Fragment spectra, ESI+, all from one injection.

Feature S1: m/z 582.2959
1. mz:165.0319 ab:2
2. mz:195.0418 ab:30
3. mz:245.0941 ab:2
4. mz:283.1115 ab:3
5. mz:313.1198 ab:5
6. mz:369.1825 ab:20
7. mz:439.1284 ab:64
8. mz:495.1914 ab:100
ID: Not annotated. RT = 4.7 min

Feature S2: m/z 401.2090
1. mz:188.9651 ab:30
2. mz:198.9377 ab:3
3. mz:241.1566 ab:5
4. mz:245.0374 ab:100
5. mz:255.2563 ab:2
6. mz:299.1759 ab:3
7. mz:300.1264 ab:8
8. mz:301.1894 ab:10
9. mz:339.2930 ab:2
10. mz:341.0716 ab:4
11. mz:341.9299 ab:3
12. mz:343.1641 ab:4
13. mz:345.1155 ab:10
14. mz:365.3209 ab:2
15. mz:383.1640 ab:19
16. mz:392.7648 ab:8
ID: Not annotated. RT = 5.1 min

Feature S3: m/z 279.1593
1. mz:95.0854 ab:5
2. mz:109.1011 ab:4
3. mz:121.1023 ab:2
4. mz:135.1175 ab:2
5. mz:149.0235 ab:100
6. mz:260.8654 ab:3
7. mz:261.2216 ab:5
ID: Tentative: Dibutyl phthalate (C16H22O4, [M+H]+), CCCCOC(=O)c1ccccc1C(=O)OCCCC, or a close isomer. Compound class: Benzene and substituted derivatives. RT = 5.2 min.
Fragment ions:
- 95.0854 C7H11+
- 109.1011 C8H13+
- 135.1175 C10H15+
- 149.0235 C8H5O3+

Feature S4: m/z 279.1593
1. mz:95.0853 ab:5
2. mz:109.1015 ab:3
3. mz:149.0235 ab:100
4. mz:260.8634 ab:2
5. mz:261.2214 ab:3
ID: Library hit: Dibutyl phthalate; C16H22O4; [M+H]+; CCCCOC(=O)c1ccccc1C(=O)OCCCC. Stereochemistry is not determined. Belongs to Benzenoids > Benzene and substituted derivatives. RT = 5.4 min.
Fragment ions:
- 95.0853 C7H11+
- 109.1015 C8H13+
- 149.0235 C8H5O3+

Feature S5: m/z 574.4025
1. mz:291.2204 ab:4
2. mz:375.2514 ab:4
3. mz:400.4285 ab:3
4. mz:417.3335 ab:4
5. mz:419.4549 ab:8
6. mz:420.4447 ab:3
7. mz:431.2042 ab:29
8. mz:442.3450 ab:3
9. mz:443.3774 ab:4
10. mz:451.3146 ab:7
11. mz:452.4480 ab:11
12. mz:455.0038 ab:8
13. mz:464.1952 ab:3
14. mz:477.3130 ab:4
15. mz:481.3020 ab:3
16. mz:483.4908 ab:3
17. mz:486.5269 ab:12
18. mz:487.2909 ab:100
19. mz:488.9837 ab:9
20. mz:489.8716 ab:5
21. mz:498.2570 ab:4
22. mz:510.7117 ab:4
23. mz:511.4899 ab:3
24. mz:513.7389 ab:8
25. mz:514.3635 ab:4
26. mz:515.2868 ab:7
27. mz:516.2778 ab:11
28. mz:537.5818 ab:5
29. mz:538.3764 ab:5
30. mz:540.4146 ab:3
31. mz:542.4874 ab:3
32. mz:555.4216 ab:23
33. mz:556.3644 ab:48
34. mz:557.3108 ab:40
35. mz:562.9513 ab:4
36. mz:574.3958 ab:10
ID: No confident match or formula. RT = 5.9 min

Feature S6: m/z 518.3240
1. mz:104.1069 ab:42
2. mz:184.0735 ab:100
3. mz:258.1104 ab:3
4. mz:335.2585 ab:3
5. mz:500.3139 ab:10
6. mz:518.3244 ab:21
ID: Lipid: LPC 18:3 (C26H48NO7P, [M+H]+). Double-bond position and branching are not determined. RT = 6.1 min.
Fragment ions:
- 104.1069 C5H14NO+
- 184.0735 C5H15NO4P+
- 500.3139 C26H47NO6P+
- 518.3244 C26H49NO7P+ (precursor)

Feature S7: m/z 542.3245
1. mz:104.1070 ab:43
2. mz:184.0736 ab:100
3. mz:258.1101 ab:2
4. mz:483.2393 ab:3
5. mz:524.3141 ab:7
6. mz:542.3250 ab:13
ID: [M+H]+ of LPC 20:5, C28H48NO7P (rule-based lipid annotation). RT = 6.1 min.
Fragment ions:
- 104.1070 C5H14NO+
- 184.0736 C5H15NO4P+
- 524.3141 C28H47NO6P+
- 542.3250 C28H49NO7P+ (precursor)

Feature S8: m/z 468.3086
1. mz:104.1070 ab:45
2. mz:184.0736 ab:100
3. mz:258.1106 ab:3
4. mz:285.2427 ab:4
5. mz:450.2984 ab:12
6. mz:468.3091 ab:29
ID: Fragments are those of a lysophosphatidylcholine. Mass fits LPC 14:0, C22H46NO7P, as [M+H]+. The spectrum gives chain length, not branching or attachment site. RT = 6.1 min.
Fragment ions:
- 104.1070 C5H14NO+
- 184.0736 C5H15NO4P+
- 285.2427 C17H33O3+
- 450.2984 C22H45NO6P+
- 468.3091 C22H47NO7P+ (precursor)

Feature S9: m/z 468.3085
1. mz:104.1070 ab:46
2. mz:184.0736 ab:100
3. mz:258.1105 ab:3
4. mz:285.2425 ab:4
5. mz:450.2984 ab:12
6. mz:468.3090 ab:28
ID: LPC 14:0, C22H46NO7P, [M+H]+; lysophosphatidylcholine by its class-specific fragments. RT = 6.3 min.
Fragment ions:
- 104.1070 C5H14NO+
- 184.0736 C5H15NO4P+
- 285.2425 C17H33O3+
- 450.2984 C22H45NO6P+
- 468.3090 C22H47NO7P+ (precursor)

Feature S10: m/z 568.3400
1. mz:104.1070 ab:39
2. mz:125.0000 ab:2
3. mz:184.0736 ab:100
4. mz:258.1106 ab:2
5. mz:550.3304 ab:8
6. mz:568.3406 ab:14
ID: Lipid: LPC 22:6 (C30H50NO7P, [M+H]+). RT = 6.5 min.
Fragment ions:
- 104.1070 C5H14NO+
- 184.0736 C5H15NO4P+
- 550.3304 C30H49NO6P+
- 568.3406 C30H51NO7P+ (precursor)

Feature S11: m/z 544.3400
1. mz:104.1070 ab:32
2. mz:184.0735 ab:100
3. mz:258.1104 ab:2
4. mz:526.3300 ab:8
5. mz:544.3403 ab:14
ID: Level 3: LPC 20:4 | C28H50NO7P | [M+H]+. The chain is known only by its carbons and double bonds. RT = 6.6 min.
Fragment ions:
- 104.1070 C5H14NO+
- 184.0735 C5H15NO4P+
- 526.3300 C28H49NO6P+
- 544.3403 C28H51NO7P+ (precursor)

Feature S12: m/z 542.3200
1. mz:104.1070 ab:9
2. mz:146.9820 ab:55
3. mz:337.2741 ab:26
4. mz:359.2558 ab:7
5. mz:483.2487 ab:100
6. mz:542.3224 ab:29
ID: C26H50NNaO7P+; most likely C26H50NO7P as [M+Na]+. No structure assigned. Likely class: Glycerophospholipids. (p = 0.96). RT = 6.7 min.
Fragment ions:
- 104.1070 C5H14NO+
- 146.9820 C2H5NaO4P+
- 337.2741 C21H37O3+
- 359.2558 C21H36NaO3+
- 483.2487 C23H41NaO7P+
- 542.3224 C26H50NNaO7P+ (precursor)

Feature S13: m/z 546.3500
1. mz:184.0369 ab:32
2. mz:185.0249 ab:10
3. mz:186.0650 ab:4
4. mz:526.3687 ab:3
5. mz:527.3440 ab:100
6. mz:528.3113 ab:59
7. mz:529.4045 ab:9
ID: No annotation. RT = 6.8 min

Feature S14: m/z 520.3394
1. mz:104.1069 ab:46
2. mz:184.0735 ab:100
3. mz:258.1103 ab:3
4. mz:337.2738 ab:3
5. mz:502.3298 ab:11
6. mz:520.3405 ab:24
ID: [M+H]+ of LPC 18:2, C26H50NO7P (rule-based lipid annotation). RT = 7.0 min.
Fragment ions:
- 104.1069 C5H14NO+
- 184.0735 C5H15NO4P+
- 502.3298 C26H49NO6P+
- 520.3405 C26H51NO7P+ (precursor)

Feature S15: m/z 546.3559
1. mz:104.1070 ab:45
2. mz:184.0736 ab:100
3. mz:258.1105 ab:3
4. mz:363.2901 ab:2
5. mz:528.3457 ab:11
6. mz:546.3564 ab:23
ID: Level 3: LPC 20:3 | C28H52NO7P | [M+H]+. The chain is known only by its carbons and double bonds. RT = 7.2 min.
Fragment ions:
- 104.1070 C5H14NO+
- 184.0736 C5H15NO4P+
- 528.3457 C28H51NO6P+
- 546.3564 C28H53NO7P+ (precursor)

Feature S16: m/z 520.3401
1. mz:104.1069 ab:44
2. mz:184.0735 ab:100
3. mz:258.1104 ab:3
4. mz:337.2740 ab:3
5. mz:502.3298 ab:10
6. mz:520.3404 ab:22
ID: [M+H]+ of LPC 18:2, C26H50NO7P (rule-based lipid annotation). Double-bond position and branching are not determined. RT = 7.2 min.
Fragment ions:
- 104.1069 C5H14NO+
- 184.0735 C5H15NO4P+
- 502.3298 C26H49NO6P+
- 520.3404 C26H51NO7P+ (precursor)

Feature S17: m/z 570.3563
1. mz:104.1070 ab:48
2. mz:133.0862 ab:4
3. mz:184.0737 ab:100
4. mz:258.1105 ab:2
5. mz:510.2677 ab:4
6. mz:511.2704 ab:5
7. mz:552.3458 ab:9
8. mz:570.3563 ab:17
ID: Lipid: LPC 22:5 (C30H52NO7P, [M+H]+). The chain is known only by its carbons and double bonds. RT = 7.3 min.
Fragment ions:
- 104.1070 C5H14NO+
- 184.0737 C5H15NO4P+
- 552.3458 C30H51NO6P+
- 570.3563 C30H53NO7P+ (precursor)

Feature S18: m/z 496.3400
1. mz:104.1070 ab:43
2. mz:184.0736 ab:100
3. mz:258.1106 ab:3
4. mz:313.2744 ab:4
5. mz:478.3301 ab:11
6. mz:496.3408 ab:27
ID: [M+H]+ of LPC 16:0, C24H50NO7P (rule-based lipid annotation). Branching and the place of the chain on the backbone are not determined. RT = 7.4 min.
Fragment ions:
- 104.1070 C5H14NO+
- 184.0736 C5H15NO4P+
- 478.3301 C24H49NO6P+
- 496.3408 C24H51NO7P+ (precursor)

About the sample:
Organism: Homo sapiens
Instrument: LTQ Velos ETD
Preparation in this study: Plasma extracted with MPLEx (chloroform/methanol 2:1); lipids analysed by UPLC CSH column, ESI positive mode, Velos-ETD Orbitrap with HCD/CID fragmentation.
Material: blood plasma
Method: LC-MS/MS lipidomics, positive mode
Clinical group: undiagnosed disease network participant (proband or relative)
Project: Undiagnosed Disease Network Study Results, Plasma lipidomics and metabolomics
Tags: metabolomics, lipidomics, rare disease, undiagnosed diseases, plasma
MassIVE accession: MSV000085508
